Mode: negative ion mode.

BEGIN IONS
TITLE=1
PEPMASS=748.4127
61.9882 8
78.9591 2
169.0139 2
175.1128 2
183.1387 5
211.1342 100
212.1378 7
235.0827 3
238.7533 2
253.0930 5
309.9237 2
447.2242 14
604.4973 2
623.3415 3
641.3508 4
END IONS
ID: Unknown. Collision energy 27.5.

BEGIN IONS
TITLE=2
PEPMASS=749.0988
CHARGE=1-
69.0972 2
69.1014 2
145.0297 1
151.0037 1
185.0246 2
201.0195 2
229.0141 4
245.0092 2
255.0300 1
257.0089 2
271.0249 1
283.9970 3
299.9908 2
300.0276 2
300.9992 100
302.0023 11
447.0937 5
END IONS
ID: C35H25O19-; most likely C35H26O19 as [M-H]-. No structure assigned. Collision energy 27.5.

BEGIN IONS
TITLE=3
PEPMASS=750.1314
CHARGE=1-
61.9882 3
71.0139 4
95.0138 5 C5H3O2-
107.0139 20
111.0090 5 C5H3O3-
123.0090 21
125.0246 98 C6H5O3-
126.0280 3
136.9881 2
139.0041 8
140.0119 10
151.0041 7
166.9991 3
168.0066 15 C7H4O5-•
169.0144 100 C7H5O5-
170.0180 5
211.0253 3
233.0861 4
295.0477 3
313.0569 5 C13H13O9-
428.0974 6
446.1107 5 C21H20NO10-
580.1099 23 C28H22NO13- (loss of C7H6O5)
581.1146 5
598.0286 3
598.1207 30 C28H24NO14- (loss of C7H4O4)
599.1223 6
750.1317 70 precursor
END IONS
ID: Ion formula C35H28NO18-; adduct and structure open. Collision energy 27.5.

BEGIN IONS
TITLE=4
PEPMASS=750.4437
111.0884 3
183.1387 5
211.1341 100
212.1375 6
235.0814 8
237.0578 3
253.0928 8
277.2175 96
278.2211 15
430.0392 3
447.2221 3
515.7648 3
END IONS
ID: No annotation. Collision energy 27.5.

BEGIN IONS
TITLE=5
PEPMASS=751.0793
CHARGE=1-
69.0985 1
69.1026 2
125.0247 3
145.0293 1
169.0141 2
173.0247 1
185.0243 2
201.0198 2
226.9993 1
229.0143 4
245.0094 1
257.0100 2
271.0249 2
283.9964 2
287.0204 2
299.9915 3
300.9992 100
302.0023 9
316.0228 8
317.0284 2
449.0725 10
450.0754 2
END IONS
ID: C34H23O20-; most likely C34H24O20 as [M-H]-. No structure assigned. Likely class: Tannins. Collision energy 27.5.

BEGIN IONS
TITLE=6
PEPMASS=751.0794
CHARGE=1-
95.0141 30 C5H3O2-
123.0089 64
125.0246 47 C6H5O3-
145.0298 26 C9H5O2-
157.0291 16
161.0247 20 C9H5O3-
166.9988 40
169.0144 37 C7H5O5-
173.0247 21
177.0194 14 C9H5O4-
191.0349 37 C10H7O4-
201.0195 38
203.0351 19 C11H7O4-
217.0143 18
219.0305 15 C11H7O5-
226.9990 17
229.0144 38
245.0096 22
247.0250 68 C12H7O6-
263.0189 22
273.0039 60
291.0154 31 C13H7O8-
298.9826 24
299.9912 15
300.9998 47
335.0040 15
733.0691 100 C34H21O19- (loss of H2O)
734.0732 21
END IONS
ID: C34H23O20-; most likely C34H24O20 as [M-H]-. No structure assigned. Likely class: Tannins. Collision energy 27.5.

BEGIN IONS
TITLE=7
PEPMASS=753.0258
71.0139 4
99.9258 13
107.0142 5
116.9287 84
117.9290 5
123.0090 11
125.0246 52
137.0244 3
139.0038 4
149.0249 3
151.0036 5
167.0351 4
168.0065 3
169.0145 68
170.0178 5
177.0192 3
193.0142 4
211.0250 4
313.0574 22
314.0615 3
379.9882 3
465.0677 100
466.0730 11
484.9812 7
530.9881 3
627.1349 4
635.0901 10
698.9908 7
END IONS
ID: Not annotated. Collision energy 27.5.

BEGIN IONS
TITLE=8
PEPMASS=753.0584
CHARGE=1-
133.0300 12 C8H5O2-
145.0296 18 C9H5O2-
161.0246 19 C9H5O3-
163.0408 10 C9H7O3-
173.0244 25
187.0040 13
189.0195 32
190.0271 15 C10H6O4-•
191.0353 40 C10H7O4-
201.0199 23
203.0352 11 C11H7O4-
214.9988 17
217.0145 55
219.0302 24 C11H7O5-
226.9990 11
229.0142 34
231.0300 12 C12H7O5-
242.9941 17
245.0093 65
247.0251 100 C12H7O6-
270.9886 81
273.0044 50
291.0152 17 C13H7O8-
298.9836 35
299.9895 11
300.9995 44
735.0475 54 C33H19O20- (loss of H2O)
736.0520 16
END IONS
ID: C33H21O21-; most likely C33H22O21 as [M-H]-. No structure assigned. Likely class: Tannins. Collision energy 27.5.

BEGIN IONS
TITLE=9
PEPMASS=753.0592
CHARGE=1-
133.0297 11 C8H5O2-
145.0296 22 C9H5O2-
161.0246 22 C9H5O3-
163.0403 15 C9H7O3-
173.0247 20
187.0038 12
189.0195 31
190.0269 10 C10H6O4-•
191.0353 36 C10H7O4-
201.0197 23
203.0356 11 C11H7O4-
214.9987 13
217.0143 46
219.0299 20 C11H7O5-
229.0143 29
231.0299 12 C12H7O5-
242.9936 19
245.0093 60
247.0249 100 C12H7O6-
261.0046 12
270.9887 73
273.0044 48
275.0198 21 C13H7O7-
291.0150 17 C13H7O8-
298.9836 25
300.9992 80
735.0483 31 C33H19O20- (loss of H2O)
753.0560 12 precursor
END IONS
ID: C33H21O21-; most likely C33H22O21 as [M-H]-. No structure assigned. Likely class: Tannins. Collision energy 27.5.

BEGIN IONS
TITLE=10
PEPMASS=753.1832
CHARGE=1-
57.0345 15 C3H5O-
109.0298 10 C6H5O2-
123.0454 9 C7H7O2-
125.0246 100 C6H5O3-
137.0248 19 C7H5O3-
145.0295 5 C9H5O2-
151.0403 7 C8H7O3-
159.0454 5 C10H7O2-
161.0247 29 C9H5O3-
165.0197 7 C8H5O4-
175.0403 11 C10H7O3-
177.0194 13 C9H5O4-
187.0408 6 C11H7O3-
203.0712 6 C12H11O3-
243.0280 6
245.0810 6
255.0301 8
271.0621 9 C15H11O5-
273.0404 5 C14H9O6-
287.0561 8 C15H11O6-
289.0723 36 C15H13O6-
389.0677 6 C22H13O7-
407.0773 58 C22H15O8-
408.0808 9
425.0877 6 C22H17O9-
451.1027 13
577.1350 11 C30H25O12- (loss of C10H8O3)
601.1385 8
END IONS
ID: C40H33O15-; most likely C40H34O15 as [M-H]-. No structure assigned. Collision energy 27.5.

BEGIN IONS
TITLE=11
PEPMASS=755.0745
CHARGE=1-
145.0297 8 C9H5O2-
147.0452 6 C9H7O2-
173.0243 9
175.0401 7 C10H7O3-
177.0193 6 C9H5O4-
185.0249 6
189.0194 8
190.0275 8
191.0354 24 C10H7O4-
201.0195 10
203.0352 13 C11H7O4-
217.0143 11
218.0213 6
219.0298 20 C11H7O5-
229.0141 26
231.0294 8 C12H7O5-
245.0091 12
247.0248 62 C12H7O6-
248.0283 6
257.0091 15
258.0154 6
273.0047 15
275.0201 63 C13H7O7-
300.9992 100
302.0034 10
393.0444 7
453.0675 15
755.0732 25 precursor
END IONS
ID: C33H23O21-; most likely C33H24O21 as [M-H]-. No structure assigned. Collision energy 27.5.

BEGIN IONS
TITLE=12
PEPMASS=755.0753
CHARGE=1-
125.0247 3
133.0298 3
145.0295 4
147.0457 3
161.0249 3
173.0247 4
175.0400 4
185.0239 4
189.0189 4
191.0355 5 C10H7O4-
201.0197 5
203.0351 6 C11H7O4-
217.0148 7
229.0141 11
231.0304 4 C12H7O5-
245.0092 11
247.0247 13 C12H7O6-
257.0093 11
258.0163 4
273.0043 30
274.0096 5
275.0199 52 C13H7O7-
276.0237 4
291.0151 6 C13H7O8-
300.9991 100
302.0026 10
481.0630 8
755.0723 9 precursor
END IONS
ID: C33H23O21-; most likely C33H24O21 as [M-H]-. No structure assigned. Likely class: Tannins. Collision energy 27.5.

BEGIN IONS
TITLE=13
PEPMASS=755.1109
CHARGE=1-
85.0295 7 C4H5O2-
95.0140 29 C5H3O2-
107.0138 8
123.0090 59
125.0247 43 C6H5O3-
139.0037 8
145.0300 8 C9H5O2-
161.0240 8 C9H5O3-
163.0401 7 C9H7O3-
166.9989 28
169.0144 38 C7H5O5-
173.0245 8
189.0199 9
201.0194 12
217.0145 11
229.0138 11
245.0092 10
247.0251 11 C12H7O6-
270.9882 8
273.0045 12
275.0205 8 C13H7O7-
298.9845 9
300.9996 31
593.2817 10
679.0977 9
705.0740 100 C33H21O18- (loss of CH6O2)
706.0768 28
723.0862 10 C33H23O19- (loss of CH4O)
END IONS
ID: C34H27O20-; most likely C34H28O20 as [M-H]-. No structure assigned. Collision energy 27.5.

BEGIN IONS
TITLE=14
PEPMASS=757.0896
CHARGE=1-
70.0195 2
119.0502 1
125.0244 5 C6H5O3-
145.0294 2
147.0455 2
161.0247 1
163.0408 3
169.0145 4 C7H5O5-
173.0242 3
175.0400 2
189.0195 2
190.0273 2
191.0351 11 C10H7O4-
201.0194 1
203.0350 1
217.0141 5
219.0301 6 C11H7O5-
229.0143 1
245.0093 5
247.0248 100 C12H7O6-
248.0282 8
273.0045 12
274.0072 1
291.0150 36 C13H7O8-
292.0189 3
417.0460 4
605.0766 3
757.0893 11 precursor
END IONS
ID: C33H25O21-; most likely C33H26O21 as [M-H]-. No structure assigned. Collision energy 27.5.

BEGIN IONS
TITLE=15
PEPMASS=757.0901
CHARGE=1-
125.0247 7 C6H5O3-
145.0293 1
147.0454 2
161.0245 1
163.0403 1
169.0146 5 C7H5O5-
173.0246 4
175.0392 2
177.0197 1
189.0192 2
190.0271 2
191.0352 11 C10H7O4-
201.0200 1
203.0354 1
217.0145 5
219.0295 5 C11H7O5-
229.0128 1
245.0091 6
246.0155 1
247.0249 100 C12H7O6-
248.0283 10
273.0047 11
291.0150 40 C13H7O8-
292.0181 3
417.0457 3
435.0575 1
605.0778 5 C26H21O17- (loss of C7H4O4)
757.0881 12 precursor
END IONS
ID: C33H25O21-; most likely C33H26O21 as [M-H]-. No structure assigned. Collision energy 27.5.

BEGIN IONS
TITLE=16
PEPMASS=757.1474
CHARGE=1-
55.0187 1
57.0345 8 C3H5O-
59.0139 5 C2H3O2-
71.0138 7 C3H3O2-
72.9931 1
75.0088 2
83.0139 2
84.0220 1
85.0296 75 C4H5O2-
86.0329 3
89.0244 2
103.0039 1
111.0092 3
129.0195 4 C5H5O4-
133.0141 4
135.0454 4
147.0300 7 C5H7O5-
179.0348 2
191.0201 22 C6H7O7-
205.0355 2
209.0305 100 C6H9O8-
210.0341 4
223.0463 14 C7H11O8-
247.0250 1
275.0198 2
300.9985 2
371.0620 10 C15H15O11-
385.0793 2
END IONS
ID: Tentative composition C31H33O22-. Collision energy 27.5.

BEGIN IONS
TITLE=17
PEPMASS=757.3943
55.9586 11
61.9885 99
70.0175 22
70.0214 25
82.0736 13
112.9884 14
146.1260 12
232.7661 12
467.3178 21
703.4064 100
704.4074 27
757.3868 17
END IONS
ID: Unassigned. Collision energy 27.5.

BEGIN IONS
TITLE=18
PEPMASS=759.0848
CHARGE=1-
125.0246 6 C6H5O3-
147.0090 8
161.0247 9 C9H5O3-
163.0040 4
163.0403 4
165.0195 3
169.0144 4 C7H5O5-
175.0036 6
175.0401 5 C10H7O3-
177.0194 4
189.0196 5
191.0352 5 C10H7O4-
202.9987 25
217.0145 4
229.0143 17
233.0092 4
245.0091 6
246.9885 100
247.0245 7 C12H7O6-
247.9921 6
261.0040 23
273.0041 12
288.9995 4
291.0153 4
315.0513 9 C16H11O7-
333.0621 7 C16H13O8-
359.0786 3
519.0930 5
END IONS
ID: Formula only (level 4): C36H24O19, [M-H]-. Collision energy 27.5.

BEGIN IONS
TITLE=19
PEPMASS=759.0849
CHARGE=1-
109.0298 3
125.0246 7 C6H5O3-
147.0091 8
161.0247 10 C9H5O3-
163.0041 4
163.0401 3
165.0196 4
169.0143 7 C7H5O5-
175.0041 5
175.0403 6 C10H7O3-
177.0194 5 C9H5O4-
189.0195 4
191.0355 5 C10H7O4-
202.9987 24
229.0144 16
233.0096 4
245.0095 6
246.9885 100
247.0242 8 C12H7O6-
247.9919 7
261.0040 23
273.0044 12
288.9988 5
291.0146 4
315.0514 10 C16H11O7-
333.0611 6 C16H13O8-
519.0929 5
563.0863 4
END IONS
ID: Level 4: C36H24O19 | [M-H]-. Collision energy 27.5.

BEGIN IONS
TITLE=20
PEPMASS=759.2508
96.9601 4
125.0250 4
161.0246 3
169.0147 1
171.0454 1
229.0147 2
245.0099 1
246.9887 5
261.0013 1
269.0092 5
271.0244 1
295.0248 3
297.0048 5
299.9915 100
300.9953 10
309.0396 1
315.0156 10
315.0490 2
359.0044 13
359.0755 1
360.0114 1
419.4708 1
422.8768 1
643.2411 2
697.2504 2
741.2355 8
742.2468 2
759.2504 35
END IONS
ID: No annotation. Collision energy 27.5.

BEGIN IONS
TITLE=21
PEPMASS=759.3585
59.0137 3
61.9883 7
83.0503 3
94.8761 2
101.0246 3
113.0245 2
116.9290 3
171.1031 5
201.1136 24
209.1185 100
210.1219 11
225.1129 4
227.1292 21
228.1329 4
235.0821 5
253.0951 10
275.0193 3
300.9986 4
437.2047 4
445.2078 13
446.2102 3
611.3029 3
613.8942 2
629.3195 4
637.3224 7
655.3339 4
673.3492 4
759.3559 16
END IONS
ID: Unassigned. Collision energy 27.5.

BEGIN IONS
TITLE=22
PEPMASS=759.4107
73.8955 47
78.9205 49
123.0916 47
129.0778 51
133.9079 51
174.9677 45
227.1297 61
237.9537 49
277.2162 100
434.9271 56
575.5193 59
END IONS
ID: Unknown. Collision energy 27.5.

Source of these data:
Study organism: Persicaria chinensis
Acquired on: Q Exactive
Data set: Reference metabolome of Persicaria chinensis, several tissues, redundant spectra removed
